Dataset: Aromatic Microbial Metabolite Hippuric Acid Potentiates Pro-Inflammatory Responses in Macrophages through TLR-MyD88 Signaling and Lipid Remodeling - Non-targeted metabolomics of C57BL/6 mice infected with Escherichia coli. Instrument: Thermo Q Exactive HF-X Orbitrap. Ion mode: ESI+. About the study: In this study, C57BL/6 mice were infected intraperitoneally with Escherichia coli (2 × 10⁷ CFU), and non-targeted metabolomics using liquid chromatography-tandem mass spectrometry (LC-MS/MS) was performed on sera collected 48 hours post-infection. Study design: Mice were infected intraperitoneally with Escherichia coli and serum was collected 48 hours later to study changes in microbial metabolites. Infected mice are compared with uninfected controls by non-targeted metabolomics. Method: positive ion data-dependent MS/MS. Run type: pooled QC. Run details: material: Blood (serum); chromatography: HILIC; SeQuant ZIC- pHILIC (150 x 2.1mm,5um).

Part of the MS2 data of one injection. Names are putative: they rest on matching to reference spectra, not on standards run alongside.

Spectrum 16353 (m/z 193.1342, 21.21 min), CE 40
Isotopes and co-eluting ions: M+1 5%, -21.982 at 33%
72.0809 = 0.13 "C4H10N+" | 82.0653 = 0.08 "C5H8N+" | 97.0890 = 0.19 | 110.0603 = 0.12 "C6H8NO+" | 115.9645 = 0.12 | 124.1123 = 0.12 "C8H14N+" |
125.0839 = 0.08 | 148.1124 = 0.12 "C10H14N+" | 165.1392 = 0.63 "C10H17N2+" | 193.1345 = 1.00 "C11H17N2O+ precursor"
Call: The ion is C11H17N2O+. Estimated probability 0.94.

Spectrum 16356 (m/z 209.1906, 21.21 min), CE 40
57.0703 = 0.19 "C4H9+" | 81.0704 = 0.13 "C6H9+" | 93.0703 = 0.13 "C7H9+" | 95.0857 = 0.21 "C7H11+" | 107.0856 = 0.12 "C8H11+" | 109.1019 = 0.12 "C8H13+" |
125.0964 = 0.15 "C8H13O+" | 135.1175 = 0.18 "C10H15+" | 153.1278 = 0.18 "C10H17O+" | 209.1900 = 1.00 "C14H25O+ precursor"
Call: The ion is C14H25O+. Estimated probability 1.00.

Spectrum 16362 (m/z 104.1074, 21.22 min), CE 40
54.9463 = 0.04 | 60.0811 = 0.22 "C3H10N+" | 71.0286 = 0.05 | 86.0601 = 0.09 | 104.1073 = 1.00 "C5H14NO+ precursor"
Call: The ion is C5H14NO+. Class: Organonitrogen compounds. Estimated probability 0.92.

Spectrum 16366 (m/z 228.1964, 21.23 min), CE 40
55.0547 = 0.29 "C4H7+" | 67.0545 = 0.38 "C5H7+" | 69.0701 = 0.52 "C5H9+" | 81.0701 = 0.41 "C6H9+" | 83.0856 = 0.35 "C6H11+" | 95.0858 = 1.00 "C7H11+" |
97.1013 = 0.29 "C7H13+" | 109.1016 = 0.49 "C8H13+" | 175.1486 = 0.41 "C13H19+" | 210.1130 = 0.68
Call: The ion is C13H26NO2+. Estimated probability 1.00.

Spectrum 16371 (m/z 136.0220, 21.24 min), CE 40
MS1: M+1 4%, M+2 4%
52.0223 = 0.01 | 68.9795 = 0.01 "C3HS+" | 109.0109 = 0.07 "C6H5S+" | 121.0892 = 0.01 | 136.0219 = 1.00 "C7H6NS+ precursor"
Call: The ion is C7H6NS+. Estimated probability 0.96.

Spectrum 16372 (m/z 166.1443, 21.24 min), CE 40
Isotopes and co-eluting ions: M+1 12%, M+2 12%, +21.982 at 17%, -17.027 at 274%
59.0494 = 0.23 "C3H7O+" | 73.0650 = 1.00 "C4H9O+" | 87.0444 = 0.08 "C4H7O2+" | 95.0606 = 0.10 | 107.0494 = 0.17 | 107.0857 = 0.06 |
115.9647 = 0.06 | 120.0814 = 0.23 | 124.0872 = 0.06 | 124.1126 = 0.09
Call: Ion C7H20NO3+, likely [M+NH4]+ of C7H16O3; structure open. Class: Organooxygen compounds. Estimated probability 0.93.
Structure candidates for C7H16O3 [M+NH4]+, most likely first: 0.14 1-(1-methoxypropan-2-yloxy)propan-2-ol, COCC(C)OCC(C)O; 0.04 1-(2-methoxypropoxy)propan-2-ol, COC(C)COCC(C)O; 0.04 2-(1-methoxypropan-2-yloxy)propan-1-ol, COCC(C)OC(C)CO; 0.03 1-ethoxy-2-(2-methoxyethoxy)ethane, CCOCCOCCOC; 0.75 something else

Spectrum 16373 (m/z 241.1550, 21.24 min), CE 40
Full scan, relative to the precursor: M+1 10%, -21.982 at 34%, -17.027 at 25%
71.0494 = 0.05 "C4H7O+" | 81.0702 = 0.03 | 125.1077 = 0.74 "C7H13N2+" | 126.0915 = 0.13 "C7H12NO+" | 171.1132 = 1.00 "C8H15N2O2+" | 172.0970 = 0.06 "C8H14NO3+" |
195.1395 = 0.06 | 241.1563 = 0.78 "C12H21N2O3+ precursor"
Call: The ion is C12H21N2O3+. Class: Carboxylic acids and derivatives. Estimated probability 0.91.

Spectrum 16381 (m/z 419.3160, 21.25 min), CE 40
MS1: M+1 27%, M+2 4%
57.0702 = 0.41 "C4H9+" | 71.0858 = 0.87 "C5H11+" | 85.1015 = 0.44 "C6H13+" | 127.1483 = 0.09 "C9H19+" | 130.9661 = 0.05 | 149.0238 = 1.00 "C8H5O3+" |
407.8781 = 0.05
Call: The ion is C26H43O4+. Class: Benzene and substituted derivatives. Estimated probability 1.00.

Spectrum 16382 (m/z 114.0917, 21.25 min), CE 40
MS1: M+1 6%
51.0669 = 0.12 | 55.0545 = 0.19 "C4H7+" | 59.9588 = 0.11 | 69.0700 = 0.31 "C5H9+" | 70.0735 = 0.19 | 72.0809 = 0.52 "C4H10N+" |
80.0577 = 0.45 | 97.0650 = 0.13 "C6H9O+" | 97.0843 = 0.22 | 98.0603 = 1.00 "C5H8NO+"
Call: Ion C6H12NO+, likely [M+H]+ of C6H11NO; structure open. Estimated probability 0.99.
Structure candidates, most likely first: 0.29 Caprolactam, OC1=NCCCCC1 as [M+H]+; 0.07 beta-Homovaline, CC(C)C(N)CC(=O)O as [M+H-H2O]+; 0.64 something else

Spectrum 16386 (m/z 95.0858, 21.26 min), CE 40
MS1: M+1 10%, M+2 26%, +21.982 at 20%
51.9979 = 0.07 | 55.0547 = 0.14 "C4H7+" | 57.9170 = 0.07 | 67.0545 = 0.61 "C5H7+" | 68.0497 = 0.09 | 93.0704 = 0.13 |
95.0858 = 1.00 "C7H11+ precursor"
Call: The ion is C7H11+. Estimated probability 1.00.

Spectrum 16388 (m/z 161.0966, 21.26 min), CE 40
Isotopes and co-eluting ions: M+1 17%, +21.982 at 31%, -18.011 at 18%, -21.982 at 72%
91.0545 = 0.07 "C7H7+" | 100.1121 = 0.08 | 101.0599 = 0.04 | 105.0340 = 0.05 "C7H5O+" | 105.0699 = 0.20 "C8H9+" | 119.0859 = 0.09 "C9H11+" |
133.0651 = 0.44 "C9H9O+" | 133.1015 = 0.17 "C10H13+" | 146.0731 = 0.06 "C10H10O+•" | 161.0962 = 1.00 "C11H13O+ precursor"
Call: The ion is C11H13O+. Estimated probability 1.00.

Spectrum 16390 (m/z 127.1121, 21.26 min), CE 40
73.9926 = 0.45 | 81.0702 = 1.00 "C6H9+" | 109.0645 = 0.47
Call: The ion is C8H15O+. Estimated probability 0.98.
Structure candidates for C8H14O [M+H]+, most likely first: 0.08 3-ethoxy-1-methylcyclopentene, CCOC1C=C(C)CC1; 0.04 1-but-2-en-2-yloxybut-2-ene, CC=CCOC(C)=CC; 0.88 something else

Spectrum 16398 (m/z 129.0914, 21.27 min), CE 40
54.0837 = 0.74 | 83.0853 = 1.00 "C6H11+"
Call: The ion is C7H13O2+. This ion alone may not settle the call. Estimated probability 0.91.

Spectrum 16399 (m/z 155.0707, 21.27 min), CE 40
55.0546 = 0.26 "C4H7+" | 67.0545 = 0.78 "C5H7+" | 81.0699 = 0.21 "C6H9+" | 83.0493 = 0.25 "C5H7O+" | 95.0858 = 0.26 | 109.1015 = 0.49 |
111.0444 = 0.25 "C6H7O2+" | 113.0599 = 0.21 "C6H9O2+" | 114.0916 = 0.41 | 155.0707 = 1.00 "C8H11O3+ precursor"
Call: The ion is C8H11O3+. Possibly formed in the source. Estimated probability 0.96.

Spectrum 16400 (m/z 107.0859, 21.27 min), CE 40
79.0544 = 0.48 "C6H7+" | 85.0785 = 0.14 | 91.0546 = 0.69 "C7H7+" | 95.0495 = 0.22 | 105.0699 = 0.34 | 107.0858 = 1.00 "C8H11+ precursor"
Call: The ion is C8H11+. Estimated probability 1.00.
Structure candidates for C8H12O [M+H-H2O]+, most likely first: 0.07 2,5-dimethylcyclohexa-2,4-dien-1-ol, CC1=CC=C(C)C(O)C1; 0.06 1,5-dimethylcyclohexa-2,4-dien-1-ol, CC1=CC=CC(C)(O)C1; 0.05 1,4-dimethylcyclohexa-2,4-dien-1-ol, CC1=CCC(C)(O)C=C1; 0.82 something else

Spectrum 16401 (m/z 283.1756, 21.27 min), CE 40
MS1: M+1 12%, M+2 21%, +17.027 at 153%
57.0701 = 0.09 "C4H9+" | 89.0599 = 1.00 "C4H9O2+" | 133.0861 = 0.45 "C6H13O3+" | 165.1399 = 0.09 | 177.1129 = 0.19 "C8H17O4+" | 193.1346 = 0.36
Call: Hexaethylene glycol, OCCOCCOCCOCCOCCOCCO or a close isomer (C12H26O7, [M+H]+). Class: Organooxygen compounds. Estimated probability 0.91.
Structure candidates for C12H26O7 [M+H]+, most likely first: 0.46 Hexaethylene glycol, OCCOCCOCCOCCOCCOCCO; 0.54 something else

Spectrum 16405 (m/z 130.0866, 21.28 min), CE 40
57.0703 = 1.00 "C4H9+" | 74.0966 = 0.75 "C4H12N+" | 84.0446 = 0.44 "C4H6NO+"
Call: Ion C6H12NO2+, likely [M+H]+ of C6H11NO2; structure open. Estimated probability 0.95.
Structure candidates for C6H11NO2 [M+H]+, most likely first: 0.38 Pipecolic acid, O=C(O)C1CCCCN1; 0.04 N-(2-methylpropyl)-2-oxoacetamide, CC(C)CNC(=O)C=O; 0.58 something else

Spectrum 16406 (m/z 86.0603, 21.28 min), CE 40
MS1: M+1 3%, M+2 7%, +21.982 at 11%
58.0655 = 0.02 "C3H8N+" | 69.0338 = 0.06 "C4H5O+" | 71.0730 = 0.01 | 86.0603 = 1.00 "C4H8NO+ precursor"
Call: The ion is C4H8NO+. Possibly formed in the source. Estimated probability 1.00.

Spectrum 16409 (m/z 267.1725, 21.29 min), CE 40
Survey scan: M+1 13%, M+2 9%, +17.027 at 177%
98.9845 = 1.00 "H4O4P+" | 155.0470 = 0.10 "C4H12O4P+" | 211.1108 = 0.03
Call: [M+H]+ of C12H27O4P: Tributyl phosphate, CCCCOP(=O)(OCCCC)OCCCC. Class: Organic phosphoric acids and derivatives. Estimated probability 0.90.
Structure candidates for C12H27O4P [M+H]+, most likely first: 0.90 Tributyl phosphate, CCCCOP(=O)(OCCCC)OCCCC; 0.10 something else

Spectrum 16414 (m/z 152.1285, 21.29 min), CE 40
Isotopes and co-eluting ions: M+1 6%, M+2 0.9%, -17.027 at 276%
59.0495 = 0.57 "C3H7O+" | 73.0650 = 1.00 "C4H9O+" | 89.0599 = 0.49 "C4H9O2+" | 90.0632 = 0.10 | 93.0700 = 0.04 | 107.0490 = 0.04 |
107.9361 = 0.03 | 117.0911 = 0.15 "C6H13O2+" | 123.1179 = 0.04 | 135.1021 = 0.39 "C6H15O3+"
Call: Ion C6H18NO3+, likely [M+NH4]+ of C6H14O3; structure open. Estimated probability 0.96.
Structure candidates for C6H14O3 [M+NH4]+, most likely first: 0.60 2-(2-Ethoxyethoxy)ethanol, CCOCCOCCO; 0.40 something else

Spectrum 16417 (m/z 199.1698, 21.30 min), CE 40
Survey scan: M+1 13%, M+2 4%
55.0547 = 0.12 "C4H7+" | 67.0545 = 0.06 "C5H7+" | 69.0701 = 1.00 "C5H9+" | 71.0494 = 0.05 "C4H7O+" | 74.0968 = 0.07 | 97.0653 = 0.05 "C6H9O+" |
111.0447 = 0.08 | 111.1171 = 0.62 "C8H15+" | 158.1546 = 0.13 | 199.1676 = 0.05 "C12H23O2+ precursor"
Call: The ion is C12H23O2+. Estimated probability 1.00.

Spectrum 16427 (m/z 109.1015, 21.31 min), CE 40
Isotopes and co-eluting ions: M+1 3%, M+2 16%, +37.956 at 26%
67.0545 = 0.79 "C5H7+" | 78.9055 = 0.05 | 81.0701 = 0.37 "C6H9+" | 107.0858 = 0.08 | 109.1015 = 1.00 "C8H13+ precursor"
Call: The ion is C8H13+. Estimated probability 0.99.

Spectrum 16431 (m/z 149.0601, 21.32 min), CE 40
65.0389 = 0.42 "C5H5+" | 73.0650 = 0.04 | 93.0338 = 0.16 "C6H5O+" | 105.0338 = 0.10 "C7H5O+" | 111.0444 = 0.12 "C6H7O2+" | 121.0287 = 1.00 "C7H5O2+" |
121.0398 = 0.32 | 149.0597 = 0.09 "C9H9O2+ precursor"
Call: The ion is C9H9O2+. Estimated probability 1.00.
Structure candidates for C9H10O3 [M+H-H2O]+, most likely first: 0.23 Ethyl salicylate, CCOC(=O)c1ccccc1O; 0.03 2-Ethoxybenzoic acid, CCOc1ccccc1C(=O)O; 0.74 something else

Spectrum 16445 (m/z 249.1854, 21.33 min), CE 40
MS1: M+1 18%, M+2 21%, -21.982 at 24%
59.0494 = 0.07 "C3H7O+" | 117.0701 = 0.06 "C9H9+" | 118.0783 = 0.19 "C9H10+•" | 133.0654 = 0.12 "C9H9O+" | 133.1017 = 0.05 "C10H13+" | 150.0681 = 0.11 "C9H10O2+•" |
160.1250 = 0.07 | 161.0965 = 1.00 "C11H13O+" | 176.1198 = 0.18 "C12H16O+•" | 249.1851 = 0.26 "C16H25O2+ precursor"
Call: The ion is C16H25O2+. Estimated probability 0.98.

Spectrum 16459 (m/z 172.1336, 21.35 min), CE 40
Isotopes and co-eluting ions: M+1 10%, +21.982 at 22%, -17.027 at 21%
55.0546 = 0.08 "C4H7+" | 57.0702 = 0.06 "C4H9+" | 67.0545 = 0.65 "C5H7+" | 81.0702 = 0.11 "C6H9+" | 83.0857 = 0.07 "C6H11+" | 95.0857 = 0.10 "C7H11+" |
109.1016 = 1.00 "C8H13+" | 126.0918 = 0.09 "C7H12NO+" | 126.1109 = 0.10 | 155.1070 = 0.19 "C9H15O2+"
Call: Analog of FA 9:2; mass difference +17.0265, +H3N. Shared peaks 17, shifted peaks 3. Ion formula C9H18NO2+. Most simply ammonia added, most simply the ammonium adduct of the same compound, position undetermined. The formula is firmer than the structure.

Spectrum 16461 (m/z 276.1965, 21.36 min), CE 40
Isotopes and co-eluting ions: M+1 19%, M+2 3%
57.0703 = 0.14 "C4H9+" | 161.0963 = 0.07 "C11H13O+" | 177.1285 = 0.11 "C12H17O+" | 178.1233 = 0.07 "C11H16NO+" | 217.1588 = 0.09 "C15H21O+" | 220.1332 = 0.05 "C13H18NO2+" |
233.1907 = 0.16 "C16H25O+" | 234.1590 = 0.05 | 234.1858 = 1.00 "C15H24NO+" | 276.1969 = 0.31 "C17H26NO2+ precursor"
Call: The ion is C17H26NO2+. Estimated probability 0.93.

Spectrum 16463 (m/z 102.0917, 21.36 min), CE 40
58.0656 = 0.14 "C3H8N+" | 60.0811 = 0.08 "C3H10N+" | 74.0603 = 0.24 "C3H8NO+" | 74.0966 = 0.20 "C4H12N+" | 102.0916 = 1.00 "C5H12NO+ precursor"
Call: The ion is C5H12NO+. Class: Carboxylic acids and derivatives. Estimated probability 1.00.

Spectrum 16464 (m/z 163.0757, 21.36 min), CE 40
55.0546 = 0.05 "C4H7+" | 57.0702 = 0.17 | 77.0387 = 0.04 "C6H5+" | 89.0601 = 0.14 | 95.0493 = 0.05 "C6H7O+" | 105.0338 = 1.00 "C7H5O+" |
117.0703 = 0.05 "C9H9+" | 135.0445 = 0.05 "C8H7O2+" | 145.0657 = 0.06 "C10H9O+" | 163.0756 = 0.29 "C10H11O2+ precursor"
Call: The ion is C10H11O2+. Estimated probability 1.00.
Structure candidates for C10H10O2 [M+H]+, most likely first: 0.48 Benzoylacetone, CC(=O)CC(=O)c1ccccc1; 0.10 Allyl benzoate, C=CCOC(=O)c1ccccc1; 0.42 something else

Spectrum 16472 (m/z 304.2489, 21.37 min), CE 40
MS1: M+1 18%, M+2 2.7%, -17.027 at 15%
55.0547 = 0.06 "C4H7+" | 58.0655 = 0.13 | 69.0701 = 0.61 "C5H9+" | 91.0546 = 0.63 "C7H7+" | 111.1171 = 1.00 "C8H15+" | 136.1653 = 0.05 |
199.1697 = 0.26 "C12H23O2+" | 212.2376 = 0.22 "C14H30N+"
Call: The ion is C16H34NO4+. Class: Carboxylic acids and derivatives. Estimated probability 0.99.

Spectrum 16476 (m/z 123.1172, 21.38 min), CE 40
67.0547 = 0.24 "C5H7+" | 72.9686 = 0.21 | 79.0546 = 0.25 "C6H7+" | 81.0702 = 1.00 "C6H9+" | 81.0962 = 0.24 | 95.0855 = 0.38 "C7H11+" |
123.1170 = 0.48 "C9H15+ precursor"
Call: The ion is C9H15+. Estimated probability 1.00.

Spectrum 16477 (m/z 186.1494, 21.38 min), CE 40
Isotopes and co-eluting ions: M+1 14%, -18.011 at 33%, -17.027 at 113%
57.0702 = 0.50 "C4H9+" | 81.0699 = 0.72 "C6H9+" | 91.0540 = 0.53 "C7H7+" | 93.0701 = 1.00 "C7H9+" | 107.0857 = 0.76 "C8H11+" | 109.1012 = 0.95 "C8H13+" |
123.1165 = 0.61 "C9H15+"
Call: The ion is C10H20NO2+. Estimated probability 1.00.

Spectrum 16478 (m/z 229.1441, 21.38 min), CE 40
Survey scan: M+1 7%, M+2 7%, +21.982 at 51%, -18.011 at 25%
57.0702 = 0.19 "C4H9+" | 69.0701 = 0.11 "C5H9+" | 78.8748 = 0.07 | 81.0702 = 0.11 "C6H9+" | 95.0856 = 0.16 "C7H11+" | 99.0080 = 1.00 "C4H3O3+" |
117.0187 = 0.26 "C4H5O4+" | 154.0959 = 0.08
Call: Ion C12H21O4+, likely [M+H]+ of C12H20O4; structure open. Class: Fatty Acyls. Estimated probability 0.96.
Structure candidates for C12H20O4 [M+H]+, most likely first: 0.30 bis(2-methylpropyl) (E)-but-2-enedioate, CC(C)COC(=O)C=CC(=O)OCC(C)C; 0.29 Dibutyl maleate, CCCCOC(=O)C=CC(=O)OCCCC; 0.05 bis(2-methylpropyl) 2-methylidenepropanedioate, C=C(C(=O)OCC(C)C)C(=O)OCC(C)C; 0.36 something else

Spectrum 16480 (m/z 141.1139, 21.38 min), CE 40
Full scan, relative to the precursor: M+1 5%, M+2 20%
58.0656 = 0.09 "C3H8N+" | 71.0607 = 0.10 "C3H7N2+" | 85.0762 = 0.43 "C4H9N2+" | 95.0859 = 0.09 | 98.0717 = 0.32 "C4H8N3+" | 112.0872 = 0.85 "C5H10N3+" |
141.1138 = 1.00 "C6H13N4+ precursor"
Call: [M+H]+, C6H12N4, N12CN3CN(C1)CN(C3)C2, Methenamine [level 2]. (Triazinanes)

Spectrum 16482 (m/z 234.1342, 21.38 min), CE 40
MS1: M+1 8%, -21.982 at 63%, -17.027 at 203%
83.0493 = 0.09 "C5H7O+" | 89.0598 = 0.05 "C4H9O2+" | 101.0595 = 0.04 "C5H9O2+" | 111.0444 = 0.28 "C6H7O2+" | 112.0737 = 0.08 | 129.0548 = 0.05 "C6H9O3+" |
144.9935 = 0.41 | 155.0706 = 0.32 "C8H11O3+" | 173.0814 = 0.37 "C8H13O4+" | 217.1077 = 1.00 "C10H17O5+"
Call: The ion is C10H20NO5+. Estimated probability 1.00.

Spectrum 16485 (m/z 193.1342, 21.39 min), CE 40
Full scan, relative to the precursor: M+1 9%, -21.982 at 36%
72.0811 = 0.14 "C4H10N+" | 97.0890 = 0.17 | 110.0603 = 0.14 "C6H8NO+" | 115.9646 = 0.12 | 124.1123 = 0.12 "C8H14N+" | 125.0844 = 0.08 |
148.1125 = 0.11 "C10H14N+" | 165.1393 = 0.59 "C10H17N2+" | 176.1075 = 0.10 "C11H14NO+" | 193.1346 = 1.00 "C11H17N2O+ precursor"
Call: The ion is C11H17N2O+. Estimated probability 0.94.

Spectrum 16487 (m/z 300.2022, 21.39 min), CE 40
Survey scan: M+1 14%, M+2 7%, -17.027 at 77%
89.0600 = 0.97 "C4H9O2+" | 109.1013 = 0.09 "C8H13+" | 131.0522 = 0.10 | 133.0861 = 0.44 "C6H13O3+" | 152.1074 = 0.38 "C9H14NO+" | 177.1127 = 0.18 |
212.0727 = 0.09 | 272.1495 = 0.21 | 283.1760 = 1.00 "C12H27O7+"
Call: The ion is C12H30NO7+. Class: Organooxygen compounds. Estimated probability 0.99.

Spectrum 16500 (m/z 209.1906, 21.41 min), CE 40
57.0704 = 0.12 "C4H9+" | 81.0703 = 0.15 "C6H9+" | 93.0699 = 0.12 "C7H9+" | 95.0861 = 0.31 "C7H11+" | 107.0858 = 0.17 "C8H11+" | 109.1013 = 0.17 "C8H13+" |
125.0967 = 0.18 "C8H13O+" | 135.1172 = 0.18 "C10H15+" | 153.1280 = 0.24 "C10H17O+" | 209.1902 = 1.00 "C14H25O+ precursor"
Call: The ion is C14H25O+. Estimated probability 1.00.

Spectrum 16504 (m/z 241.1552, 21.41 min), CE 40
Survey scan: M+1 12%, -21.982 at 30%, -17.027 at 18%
71.0495 = 0.04 | 125.1077 = 0.72 "C7H13N2+" | 126.0918 = 0.13 "C7H12NO+" | 171.1132 = 1.00 "C8H15N2O2+" | 195.1396 = 0.06 | 241.1564 = 0.83 "C12H21N2O3+ precursor"
Call: The ion is C12H21N2O3+. Class: Carboxylic acids and derivatives. Estimated probability 0.91.
